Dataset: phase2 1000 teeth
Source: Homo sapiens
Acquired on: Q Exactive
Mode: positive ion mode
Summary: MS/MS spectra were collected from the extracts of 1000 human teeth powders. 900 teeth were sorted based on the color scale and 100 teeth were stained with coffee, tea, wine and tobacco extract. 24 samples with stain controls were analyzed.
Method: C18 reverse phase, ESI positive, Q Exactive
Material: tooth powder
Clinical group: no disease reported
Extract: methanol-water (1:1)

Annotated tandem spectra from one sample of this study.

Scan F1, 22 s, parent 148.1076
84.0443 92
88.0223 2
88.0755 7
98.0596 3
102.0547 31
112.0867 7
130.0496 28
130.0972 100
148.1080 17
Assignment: Composition C5H14N3O2+; not identified further. Confidence 0.99.
Peak assignments: 84.0443: C4H6NO+; 88.0755: C4H10NO+; 102.0547: C4H8NO2+; 112.0867: C5H10N3+; 130.0972: C5H12N3O+; 148.1080: C5H14N3O2+ (precursor)

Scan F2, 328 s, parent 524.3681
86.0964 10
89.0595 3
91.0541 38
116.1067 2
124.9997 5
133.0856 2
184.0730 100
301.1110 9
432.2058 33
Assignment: Composition C26H55NO7P+; not identified further. Likely class: Glycerophospholipids. Confidence 1.00.
Peak assignments: 86.0964: C5H12N+; 91.0541: C7H7+; 124.9997: C2H6O4P+; 184.0730: C5H15NO4P+

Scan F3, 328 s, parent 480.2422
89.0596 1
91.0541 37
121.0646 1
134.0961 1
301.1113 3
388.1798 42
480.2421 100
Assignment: Level 4: C21H38NO11+.
Peak assignments: 91.0541: C7H7+; 301.1113: C10H21O10+; 388.1798: C14H30NO11+; 480.2421: C21H38NO11+ (precursor)

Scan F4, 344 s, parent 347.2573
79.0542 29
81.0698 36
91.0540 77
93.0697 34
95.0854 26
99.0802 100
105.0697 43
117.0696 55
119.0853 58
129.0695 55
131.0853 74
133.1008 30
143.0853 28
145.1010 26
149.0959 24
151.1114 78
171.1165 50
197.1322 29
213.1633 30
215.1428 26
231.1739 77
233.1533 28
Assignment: Composition C22H35O3+; not identified further. Confidence 1.00.
Peak assignments: 79.0542: C6H7+; 81.0698: C6H9+; 91.0540: C7H7+; 93.0697: C7H9+; 95.0854: C7H11+; 99.0802: C6H11O+; 105.0697: C8H9+; 117.0696: C9H9+; 119.0853: C9H11+; 129.0695: C10H9+; 131.0853: C10H11+; 133.1008: C10H13+; 143.0853: C11H11+; 145.1010: C11H13+; 149.0959: C10H13O+; 151.1114: C10H15O+; 171.1165: C13H15+; 213.1633: C16H21+; 215.1428: C15H19O+; 231.1739: C16H23O+; 233.1533: C15H21O2+

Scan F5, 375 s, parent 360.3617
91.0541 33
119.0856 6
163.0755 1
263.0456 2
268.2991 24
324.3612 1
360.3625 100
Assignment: Composition C25H46N+; not identified further. Likely class: Benzene and substituted derivatives. Confidence 1.00.
Peak assignments: 91.0541: C7H7+; 119.0856: C9H11+; 268.2991: C18H38N+; 360.3625: C25H46N+ (precursor)

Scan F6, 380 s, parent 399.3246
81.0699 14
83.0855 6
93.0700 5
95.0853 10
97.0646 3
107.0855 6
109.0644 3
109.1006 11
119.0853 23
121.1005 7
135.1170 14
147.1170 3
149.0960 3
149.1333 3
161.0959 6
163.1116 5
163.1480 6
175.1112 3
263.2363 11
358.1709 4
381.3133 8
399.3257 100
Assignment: Composition C27H43O2+; not identified further. Confidence 0.99.
Peak assignments: 81.0699: C6H9+; 83.0855: C6H11+; 93.0700: C7H9+; 95.0853: C7H11+; 97.0646: C6H9O+; 107.0855: C8H11+; 109.0644: C7H9O+; 109.1006: C8H13+; 119.0853: C9H11+; 121.1005: C9H13+; 135.1170: C10H15+; 147.1170: C11H15+; 149.0960: C10H13O+; 161.0959: C11H13O+; 163.1116: C11H15O+; 163.1480: C12H19+; 175.1112: C12H15O+; 263.2363: C18H31O+; 381.3133: C27H41O+; 399.3257: C27H43O2+ (precursor)

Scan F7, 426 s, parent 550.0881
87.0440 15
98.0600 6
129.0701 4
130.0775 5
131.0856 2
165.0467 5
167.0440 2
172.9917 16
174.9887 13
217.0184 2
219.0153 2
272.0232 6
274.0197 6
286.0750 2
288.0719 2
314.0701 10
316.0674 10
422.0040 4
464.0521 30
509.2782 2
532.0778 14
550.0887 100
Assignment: Formula only (level 4): C16H14F3N9O10, [M+H]+.
Peak assignments: 87.0440: C4H7O2+; 98.0600: C5H8NO+; 130.0775: C5H9FN3+; 165.0467: C5H7F2N2O2+; 167.0440: C7H7N2O3+; 422.0040: C9H3F3N9O8+; 464.0521: C12H9F3N9O8+; 532.0778: C16H13F3N9O9+; 550.0887: C16H15F3N9O10+ (precursor)

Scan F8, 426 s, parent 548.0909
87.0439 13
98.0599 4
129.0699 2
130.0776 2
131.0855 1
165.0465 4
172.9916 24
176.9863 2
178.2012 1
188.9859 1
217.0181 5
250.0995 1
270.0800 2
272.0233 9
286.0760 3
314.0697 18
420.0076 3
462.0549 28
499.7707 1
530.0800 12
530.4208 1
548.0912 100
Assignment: Level 4: C25H12F3N7O5 | [M+H]+.
Peak assignments: 530.0800: C25H11F3N7O4+; 548.0912: C25H13F3N7O5+ (precursor)

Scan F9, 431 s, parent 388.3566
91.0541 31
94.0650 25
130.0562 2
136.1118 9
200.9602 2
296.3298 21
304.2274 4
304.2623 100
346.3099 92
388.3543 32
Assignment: Ion C26H46NO+, likely [M+H]+ of C26H45NO; structure open. Likely class: Benzene and substituted derivatives. Confidence 0.98.
Peak assignments: 91.0541: C7H7+; 94.0650: C6H8N+; 136.1118: C9H14N+; 296.3298: C20H42N+; 304.2623: C20H34NO+; 346.3099: C23H40NO+; 388.3543: C26H46NO+ (precursor)
Structure candidates for C26H45NO [M+H]+, most likely first: N-[2,6-di(propan-2-yl)phenyl]tetradecanamide, CCCCCCCCCCCCCC(=O)Nc1c(C(C)C)cccc1C(C)C (51%); not listed (49%)

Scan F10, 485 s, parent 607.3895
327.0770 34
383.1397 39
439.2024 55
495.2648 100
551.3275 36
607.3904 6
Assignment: Ion C38H56O4P+, likely [M+H]+ of C38H55O4P; structure open. Likely class: Organic phosphoric acids and derivatives. Confidence 0.97.
Peak assignments: 327.0770: C18H16O4P+; 383.1397: C22H24O4P+; 439.2024: C26H32O4P+; 495.2648: C30H40O4P+; 551.3275: C34H48O4P+; 607.3904: C38H56O4P+ (precursor)
Structure candidates for C38H55O4P [M+H]+, most likely first: CC(C)(C)c1ccc(OP(=O)(Oc2ccc(C(C)(C)C)cc2C(C)(C)C)Oc2ccc(C(C)(C)C)cc2C(C)(C)C)cc1 (in silico) (15%); (2-tert-butylphenyl) bis(2,4-ditert-butylphenyl) phosphate, CC(C)(C)c1ccc(OP(=O)(Oc2ccccc2C(C)(C)C)Oc2ccc(C(C)(C)C)cc2C(C)(C)C)c(C(C)(C)C)c1 (14%); not listed (71%)

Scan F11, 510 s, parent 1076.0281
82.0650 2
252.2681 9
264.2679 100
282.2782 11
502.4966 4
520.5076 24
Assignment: Composition C68H135N2O6+; not identified further. Likely class: Sphingolipids. Confidence 1.00.
Peak assignments: 252.2681: C17H34N+; 264.2679: C18H34N+; 282.2782: C18H36NO+; 502.4966: C34H64NO+

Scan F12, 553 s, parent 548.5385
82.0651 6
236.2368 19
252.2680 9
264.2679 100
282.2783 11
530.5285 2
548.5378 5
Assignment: Head-group and chain ions give ceramide: Cer 18:1;O2/18:0, C36H71NO3, [M+H-H2O]+.
Peak assignments: 82.0651: C5H8N+; 236.2368: C16H30N+; 252.2680: C17H34N+; 264.2679: C18H34N+; 282.2783: C18H36NO+; 548.5378: C36H70NO2+ (precursor)
